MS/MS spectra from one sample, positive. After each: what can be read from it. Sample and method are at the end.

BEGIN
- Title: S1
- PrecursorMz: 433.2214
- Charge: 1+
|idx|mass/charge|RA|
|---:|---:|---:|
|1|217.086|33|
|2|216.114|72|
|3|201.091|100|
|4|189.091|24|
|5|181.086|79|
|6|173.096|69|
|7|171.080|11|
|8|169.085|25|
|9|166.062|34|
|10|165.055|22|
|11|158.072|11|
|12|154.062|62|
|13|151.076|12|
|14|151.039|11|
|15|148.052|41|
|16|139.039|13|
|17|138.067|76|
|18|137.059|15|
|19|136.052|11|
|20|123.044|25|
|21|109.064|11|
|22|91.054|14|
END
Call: [M+H]+, C24H32O7, COc1cc(C2OC(c3cc(OC)c(OC)c(OC)c3)C(C)C2C)cc(OC)c1OC, 3,4-dimethyl-2,5-bis(3,4,5-trimethoxyphenyl)oxolane [level 2]. RT 5.9 min.
Annotated peaks: 217.086 = C13H13O3+; 216.114 = C14H16O2+•; 201.091 = C13H13O2+; 189.091 = C12H13O2+; 181.086 = C10H13O3+; 173.096 = C12H13O+; 171.080 = C12H11O+; 169.085 = C9H13O3+ from *c1cc(OC)c(OC)c(OC)c1; 166.062 = C9H10O3+•; 165.055 = C9H9O3+; 158.072 = C11H10O+•; 154.062 = C8H10O3+•; 151.076 = C9H11O2+; 151.039 = C8H7O3+; 148.052 = C9H8O2+•; 139.039 = C7H7O3+; 138.067 = C8H10O2+•; 137.059 = C8H9O2+; 136.052 = C8H8O2+•; 123.044 = C7H7O2+; 109.064 = C7H9O+; 91.054 = C7H7+ benzyl/tropylium

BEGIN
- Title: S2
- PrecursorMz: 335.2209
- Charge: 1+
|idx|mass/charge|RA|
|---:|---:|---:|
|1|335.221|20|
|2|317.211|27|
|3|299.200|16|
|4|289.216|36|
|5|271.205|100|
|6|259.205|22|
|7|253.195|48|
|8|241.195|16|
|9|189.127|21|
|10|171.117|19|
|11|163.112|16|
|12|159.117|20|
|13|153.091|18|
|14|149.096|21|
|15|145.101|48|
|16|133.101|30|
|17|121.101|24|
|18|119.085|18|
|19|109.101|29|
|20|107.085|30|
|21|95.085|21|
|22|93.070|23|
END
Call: Likely formula C20H30O4 ([M+H]+, ion C20H31O4+). Likely class: Prenol lipids. Estimated probability 0.89. RT 5.2 min.
Annotated peaks: 335.221 = C20H31O4+ precursor; 317.211 = C20H29O3+ loss of H2O; 299.200 = C20H27O2+ loss of 2 H2O; 289.216 = C19H29O2+ loss of CH2O2; 271.205 = C19H27O+ loss of CH2O2 + H2O; 259.205 = C18H27O+ loss of C2H4O3; 253.195 = C19H25+ loss of CH6O4; 241.195 = C18H25+ loss of C2H6O4; 189.127 = C13H17O+; 171.117 = C13H15+; 163.112 = C11H15O+; 159.117 = C12H15+; 153.091 = C9H13O2+; 149.096 = C10H13O+; 145.101 = C11H13+; 133.101 = C10H13+; 121.101 = C9H13+; 119.085 = C9H11+; 109.101 = C8H13+; 107.085 = C8H11+; 95.085 = C7H11+; 93.070 = C7H9+

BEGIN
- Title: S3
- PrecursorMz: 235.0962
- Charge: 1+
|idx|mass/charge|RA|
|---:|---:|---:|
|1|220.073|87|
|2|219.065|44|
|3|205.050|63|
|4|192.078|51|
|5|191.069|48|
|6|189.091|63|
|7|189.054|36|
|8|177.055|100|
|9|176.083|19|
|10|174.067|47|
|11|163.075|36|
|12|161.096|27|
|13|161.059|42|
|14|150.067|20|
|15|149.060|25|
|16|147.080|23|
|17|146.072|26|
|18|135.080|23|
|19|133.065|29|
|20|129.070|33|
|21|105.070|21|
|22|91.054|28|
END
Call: The ion is C13H15O4+. Estimated probability 1.00. RT 5.0 min.
Annotated peaks: 220.073 = C12H12O4+•; 219.065 = C12H11O4+ loss of CH4; 205.050 = C11H9O4+ loss of C2H6; 192.078 = C11H12O3+•; 191.069 = C11H11O3+ loss of C2H4O; 189.091 = C12H13O2+ loss of CH2O2; 189.054 = C11H9O3+ loss of C2H6O; 177.055 = C10H9O3+ loss of C3H6O; 176.083 = C11H12O2+•; 174.067 = C11H10O2+•; 163.075 = C10H11O2+ loss of C3H4O2; 161.096 = C11H13O+ loss of C2H2O3; 161.059 = C10H9O2+ loss of C3H6O2; 150.067 = C9H10O2+•; 149.060 = C9H9O2+ loss of C4H6O2; 147.080 = C10H11O+ loss of C3H4O3; 146.072 = C10H10O+•; 135.080 = C9H11O+; 133.065 = C9H9O+; 129.070 = C10H9+; 105.070 = C8H9+; 91.054 = C7H7+

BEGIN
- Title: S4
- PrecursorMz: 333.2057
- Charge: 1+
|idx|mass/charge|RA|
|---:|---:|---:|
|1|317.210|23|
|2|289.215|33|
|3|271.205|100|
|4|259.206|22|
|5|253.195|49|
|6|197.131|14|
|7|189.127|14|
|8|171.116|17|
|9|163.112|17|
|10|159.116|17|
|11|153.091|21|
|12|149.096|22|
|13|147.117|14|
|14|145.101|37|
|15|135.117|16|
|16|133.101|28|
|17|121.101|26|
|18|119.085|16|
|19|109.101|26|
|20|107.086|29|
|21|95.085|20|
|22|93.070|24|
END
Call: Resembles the [M+H]+ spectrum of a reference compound (C=CC1(C)CC(O)C2(CCC3C(C)(C(=O)O)CCCC3(C)C2=O)C1, m/z 335.2217); the precursor differs by -H2. (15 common, 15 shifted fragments) Likely C20H28O4, observed as [M+H]+. Treat the relationship as a lead only. RT 5.4 min.
Annotated peaks: 289.215 = C19H29O2+ loss of CO2; 271.205 = C19H27O+ loss of CH2O3; 253.195 = C19H25+ loss of CH4O4; 189.127 = C13H17O+; 171.116 = C13H15+; 163.112 = C11H15O+; 159.116 = C12H15+; 149.096 = C10H13O+; 147.117 = C11H15+; 145.101 = C11H13+; 135.117 = C10H15+; 133.101 = C10H13+; 121.101 = C9H13+; 119.085 = C9H11+; 109.101 = C8H13+; 107.086 = C8H11+

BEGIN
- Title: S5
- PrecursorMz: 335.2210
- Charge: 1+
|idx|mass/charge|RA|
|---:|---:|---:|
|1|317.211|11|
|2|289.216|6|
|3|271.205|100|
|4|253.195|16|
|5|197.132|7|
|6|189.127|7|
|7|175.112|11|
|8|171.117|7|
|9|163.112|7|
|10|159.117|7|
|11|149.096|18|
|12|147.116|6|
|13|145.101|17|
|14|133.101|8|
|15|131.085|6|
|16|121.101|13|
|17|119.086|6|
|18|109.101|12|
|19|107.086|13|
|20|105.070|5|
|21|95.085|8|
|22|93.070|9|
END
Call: Likely formula C20H30O4 ([M+H]+, ion C20H31O4+). Likely class: Prenol lipids. Estimated probability 0.88. RT 4.7 min.
Annotated peaks: 317.211 = C20H29O3+ loss of H2O; 289.216 = C19H29O2+ loss of CH2O2; 271.205 = C19H27O+ loss of CH2O2 + H2O; 253.195 = C19H25+ loss of CH6O4; 189.127 = C13H17O+; 175.112 = C12H15O+; 171.117 = C13H15+; 163.112 = C11H15O+; 159.117 = C12H15+; 149.096 = C10H13O+; 147.116 = C11H15+; 145.101 = C11H13+; 133.101 = C10H13+; 131.085 = C10H11+; 121.101 = C9H13+; 119.086 = C9H11+; 109.101 = C8H13+; 107.086 = C8H11+; 105.070 = C8H9+; 95.085 = C7H11+; 93.070 = C7H9+

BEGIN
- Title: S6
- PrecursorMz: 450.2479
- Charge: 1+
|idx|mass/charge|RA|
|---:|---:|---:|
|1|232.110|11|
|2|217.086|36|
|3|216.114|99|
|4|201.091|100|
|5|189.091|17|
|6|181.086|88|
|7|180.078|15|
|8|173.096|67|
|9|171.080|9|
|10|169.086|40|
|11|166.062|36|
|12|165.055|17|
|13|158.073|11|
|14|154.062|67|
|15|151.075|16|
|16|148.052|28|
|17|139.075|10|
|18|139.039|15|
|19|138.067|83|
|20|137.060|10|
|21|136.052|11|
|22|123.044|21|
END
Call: [M+NH4]+ of 3,4-dimethyl-2,5-bis(3,4,5-trimethoxyphenyl)oxolane (C24H32O7); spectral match. COc1cc(C2OC(c3cc(OC)c(OC)c(OC)c3)C(C)C2C)cc(OC)c1OC. RT 5.9 min.
Annotated peaks: 232.110 = C14H16O3+•; 217.086 = C13H13O3+; 216.114 = C14H16O2+•; 201.091 = C13H13O2+; 189.091 = C12H13O2+; 181.086 = C10H13O3+; 180.078 = C10H12O3+•; 173.096 = C12H13O+; 171.080 = C12H11O+; 169.086 = C9H13O3+ from *c1cc(OC)c(OC)c(OC)c1; 166.062 = C9H10O3+•; 165.055 = C9H9O3+; 158.073 = C11H10O+•; 154.062 = C8H10O3+•; 151.075 = C9H11O2+; 148.052 = C9H8O2+•; 139.075 = C8H11O2+; 139.039 = C7H7O3+; 138.067 = C8H10O2+•; 137.060 = C8H9O2+; 136.052 = C8H8O2+•; 123.044 = C7H7O2+

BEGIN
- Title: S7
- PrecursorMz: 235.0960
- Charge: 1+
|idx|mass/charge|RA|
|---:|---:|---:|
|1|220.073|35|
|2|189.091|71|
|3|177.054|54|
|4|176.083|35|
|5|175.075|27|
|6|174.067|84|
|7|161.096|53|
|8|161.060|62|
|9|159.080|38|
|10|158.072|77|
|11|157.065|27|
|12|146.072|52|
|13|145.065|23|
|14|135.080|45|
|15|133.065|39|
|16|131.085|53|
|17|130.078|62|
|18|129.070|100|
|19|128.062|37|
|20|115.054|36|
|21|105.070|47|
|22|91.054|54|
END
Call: Likely formula C13H14O4 ([M+H]+, ion C13H15O4+). Estimated probability 0.92. RT 5.9 min.
Annotated peaks: 220.073 = C12H12O4+•; 189.091 = C12H13O2+ loss of CH2O2; 177.054 = C10H9O3+ loss of C3H6O; 176.083 = C11H12O2+•; 175.075 = C11H11O2+ loss of C2H4O2; 174.067 = C11H10O2+•; 161.096 = C11H13O+ loss of C2H2O3; 161.060 = C10H9O2+ loss of C3H6O2; 159.080 = C11H11O+ loss of C2H4O3; 158.072 = C11H10O+•; 157.065 = C11H9O+ loss of C2H6O3; 146.072 = C10H10O+•; 145.065 = C10H9O+ loss of C3H6O3; 135.080 = C9H11O+; 133.065 = C9H9O+; 131.085 = C10H11+; 130.078 = C10H10+•; 129.070 = C10H9+; 128.062 = C10H8+•; 115.054 = C9H7+; 105.070 = C8H9+; 91.054 = C7H7+

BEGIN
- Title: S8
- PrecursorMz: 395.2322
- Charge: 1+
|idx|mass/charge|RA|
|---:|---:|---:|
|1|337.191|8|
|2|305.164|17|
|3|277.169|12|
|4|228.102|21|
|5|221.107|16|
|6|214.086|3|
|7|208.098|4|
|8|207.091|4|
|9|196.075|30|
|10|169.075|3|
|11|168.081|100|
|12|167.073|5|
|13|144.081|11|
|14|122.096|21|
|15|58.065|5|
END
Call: The ion is C24H31N2O3+. Likely class: Ibogan-type alkaloids. Estimated probability 1.00. RT 6.1 min.
Annotated peaks: 337.191 = C21H25N2O2+ loss of C3H6O; 305.164 = C20H21N2O+ loss of C4H10O2; 277.169 = C19H21N2+; 228.102 = C14H14NO2+; 221.107 = C15H13N2+; 207.091 = C14H11N2+; 196.075 = C13H10NO+; 168.081 = C12H10N+; 144.081 = C10H10N+; 122.096 = C8H12N+; 58.065 = C3H8N+

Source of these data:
Preparation in this study: LC-accurate mass MS/MS in positive ESI mode with a PFP column; mixtures of compound standards.
Sample metadata: run type: standard; method: positive ESI, PFP column; material: mixture of reference compounds (metabolites and exposome chemicals)
Dataset: 2022 CASMI Contest - Raw Data
